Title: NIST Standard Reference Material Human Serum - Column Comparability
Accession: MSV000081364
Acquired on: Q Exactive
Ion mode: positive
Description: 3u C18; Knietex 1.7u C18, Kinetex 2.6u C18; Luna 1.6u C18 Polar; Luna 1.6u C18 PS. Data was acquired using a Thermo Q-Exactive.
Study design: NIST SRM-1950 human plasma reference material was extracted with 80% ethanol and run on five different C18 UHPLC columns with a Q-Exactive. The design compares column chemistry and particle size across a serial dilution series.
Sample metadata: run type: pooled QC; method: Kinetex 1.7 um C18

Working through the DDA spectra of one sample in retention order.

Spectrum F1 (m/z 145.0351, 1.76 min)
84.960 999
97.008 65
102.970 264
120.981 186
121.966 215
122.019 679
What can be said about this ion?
Unknown.

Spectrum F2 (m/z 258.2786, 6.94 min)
57.070 65 C4H9+
69.070 53 C5H9+
83.086 49 C6H11+
97.982 27
140.068 52
155.974 32
240.269 243 C16H34N+ (H2O lost)
258.279 999 precursor
What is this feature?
Ion C16H36NO+, likely [M+H]+ of C16H35NO; structure open. (p = 0.95).
Chance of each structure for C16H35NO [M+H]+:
- 1-aminohexadecan-2-ol, CCCCCCCCCCCCCCC(O)CN, p=13%
- CCCCCCCCCCCCC(O)CCCN (in silico), p=3%
- none of these, p=84%

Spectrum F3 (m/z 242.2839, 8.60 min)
57.070 367 C4H9+
64.943 27
71.086 283 C5H11+
85.101 165 C6H13+
133.867 40
159.969 186
204.815 40
242.284 999 precursor
Identity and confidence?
Ion formula C16H36N+; adduct and structure open. Class: Organonitrogen compounds. (p = 1.00)

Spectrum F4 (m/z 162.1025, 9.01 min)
51.029 22
122.071 53 C6H8N3+ (C3H4 lost)
127.874 30
134.072 31 C7H8N3+ (C2H4 lost)
162.102 999 precursor
Annotation?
Ion C9H12N3+, likely [M+H]+ of C9H11N3; structure open. (p = 0.91).
Chance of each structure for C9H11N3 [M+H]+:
- 3,5-diazatricyclo[6.2.1.02,7]undeca-2,4,6-trien-4-amine, Nc1ncc2c(n1)C1CCC2C1, p=26%
- none of these, p=74%
